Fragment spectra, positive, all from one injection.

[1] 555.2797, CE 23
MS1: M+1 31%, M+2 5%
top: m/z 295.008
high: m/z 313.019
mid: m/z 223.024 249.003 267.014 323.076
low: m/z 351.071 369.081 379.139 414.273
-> Ion formula probably C28H43O11+. (p = 0.53). Elutes at 4.6 min.
Peaks:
  m/z 223.024 C10H7O6+
  m/z 267.014 C11H7O8+
  m/z 295.008 C12H7O9+
  m/z 313.019 C12H9O10+
  m/z 323.076 C15H15O8+
  m/z 369.081 C16H17O10+
  m/z 379.139 C19H23O8+

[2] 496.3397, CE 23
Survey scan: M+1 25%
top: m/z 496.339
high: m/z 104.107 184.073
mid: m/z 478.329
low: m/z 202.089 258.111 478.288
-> Fragments are those of a lysophosphatidylcholine. Mass fits LPC 16:0, C24H50NO7P, as [M+H]+. Branching and the place of the chain on the backbone are not determined. Elutes at 4.8 min.
Peaks:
  m/z 104.107 C5H14NO+
  m/z 184.073 C5H15NO4P+
  m/z 478.329 C24H49NO6P+ (H2O lost)
  m/z 496.339 C24H51NO7P+ (precursor)

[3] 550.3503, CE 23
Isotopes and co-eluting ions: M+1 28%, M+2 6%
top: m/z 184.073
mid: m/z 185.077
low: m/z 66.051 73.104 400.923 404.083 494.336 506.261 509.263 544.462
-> The ion is C27H53NO8P+. Likely class: Glycerophospholipids. (p = 0.98). Elutes at 4.8 min.
Peaks:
  m/z 184.073 C5H15NO4P+

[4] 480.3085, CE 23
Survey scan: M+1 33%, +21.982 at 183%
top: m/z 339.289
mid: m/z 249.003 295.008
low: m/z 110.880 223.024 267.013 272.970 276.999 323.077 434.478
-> LPE 18:1, C23H46NO7P, [M+H]+; lysophosphatidylethanolamine by its class-specific fragments. Elutes at 4.5 min.
Peaks:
  m/z 339.289 C21H39O3+

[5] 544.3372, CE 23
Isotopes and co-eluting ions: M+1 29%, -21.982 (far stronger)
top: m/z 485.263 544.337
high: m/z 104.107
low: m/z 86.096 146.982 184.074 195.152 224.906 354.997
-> Likely formula C26H52NO7P ([M+Na]+, ion C26H52NNaO7P+). Likely class: Glycerophospholipids. (p = 0.97). Elutes at 4.8 min.
Peaks:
  m/z 86.096 C5H12N+
  m/z 104.107 C5H14NO+
  m/z 146.982 C2H5NaO4P+
  m/z 485.263 C23H43NaO7P+ (C3H9N lost)
  m/z 544.337 C26H52NNaO7P+ (precursor)

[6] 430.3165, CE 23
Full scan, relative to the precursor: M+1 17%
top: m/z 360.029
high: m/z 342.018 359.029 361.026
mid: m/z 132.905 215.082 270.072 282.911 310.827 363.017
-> No confident match or formula. Elutes at 4.6 min.

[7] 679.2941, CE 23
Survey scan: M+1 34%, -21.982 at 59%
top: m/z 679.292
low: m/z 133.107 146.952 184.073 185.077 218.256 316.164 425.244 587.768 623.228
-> No confident match or formula. Elutes at 4.8 min.

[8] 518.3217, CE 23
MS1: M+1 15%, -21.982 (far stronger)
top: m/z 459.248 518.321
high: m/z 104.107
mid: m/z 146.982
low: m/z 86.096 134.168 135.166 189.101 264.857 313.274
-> LPC 16:0, C24H50NO7P, [M+Na]+ (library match). Branching and the place of the chain on the backbone are not determined. Compound class: lysophosphatidylcholine. Elutes at 4.5 min.
Peaks:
  m/z 86.096 C5H12N+
  m/z 104.107 C5H14NO+
  m/z 146.982 C2H5NaO4P+
  m/z 313.274 C19H37O3+
  m/z 459.248 C21H41NaO7P+ (C3H9N lost)
  m/z 518.321 C24H50NNaO7P+ (precursor)

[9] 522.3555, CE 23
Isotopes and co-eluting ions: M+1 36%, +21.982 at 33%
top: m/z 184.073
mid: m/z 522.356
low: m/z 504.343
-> The ion is C26H53NO7P+. Likely class: Glycerophospholipids. (p = 1.00). Elutes at 4.5 min.
Peaks:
  m/z 184.073 C5H15NO4P+
  m/z 522.356 C26H53NO7P+ (precursor)

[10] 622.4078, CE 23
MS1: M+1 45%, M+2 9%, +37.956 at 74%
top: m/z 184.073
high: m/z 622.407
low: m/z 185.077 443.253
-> The ion is C31H61NO9P+. Likely class: Glycerophospholipids. (p = 0.97). Elutes at 4.6 min.
Peaks:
  m/z 184.073 C5H15NO4P+
  m/z 622.407 C31H61NO9P+ (precursor)

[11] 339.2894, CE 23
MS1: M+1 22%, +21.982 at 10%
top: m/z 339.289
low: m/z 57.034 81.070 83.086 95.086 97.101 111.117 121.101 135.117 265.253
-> The ion is C21H39O3+. Likely class: Glycerolipids. (p = 0.99). Elutes at 4.7 min.
Peaks:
  m/z 57.034 C3H5O+
  m/z 81.070 C6H9+
  m/z 83.086 C6H11+
  m/z 95.086 C7H11+
  m/z 97.101 C7H13+
  m/z 111.117 C8H15+
  m/z 121.101 C9H13+
  m/z 135.117 C10H15+
  m/z 265.253 C18H33O+ (C3H6O2 lost)
  m/z 339.289 C21H39O3+ (precursor)

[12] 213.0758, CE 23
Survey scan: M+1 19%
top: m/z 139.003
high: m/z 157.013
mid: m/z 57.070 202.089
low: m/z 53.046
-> Likely formula C10H12O5 ([M+H]+, ion C10H13O5+). Likely class: Furans. (p = 0.98). Elutes at 4.7 min.
Possible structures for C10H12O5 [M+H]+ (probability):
  0.08 2-butoxycarbonylfuran-3-carboxylic acid, CCCCOC(=O)c1occc1C(=O)O
  0.03 3-butoxycarbonylfuran-2-carboxylic acid, CCCCOC(=O)c1ccoc1C(=O)O
  0.89 none of these
Peaks:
  m/z 57.070 C4H9+
  m/z 157.013 C6H5O5+ (C4H8 lost)

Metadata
Organism or sample type: Homo sapiens
Mass spectrometer: Thermo Orbitrap Exploris 240
Study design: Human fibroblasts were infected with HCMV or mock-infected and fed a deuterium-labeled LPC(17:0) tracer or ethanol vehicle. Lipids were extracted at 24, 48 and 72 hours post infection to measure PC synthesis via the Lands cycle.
Time: 72 hours post infection
Material: cultured fibroblast cells
Strain: HFF-hTERT fibroblasts
Treatment: mock infection
Sample: infection status: Uninfected
Study: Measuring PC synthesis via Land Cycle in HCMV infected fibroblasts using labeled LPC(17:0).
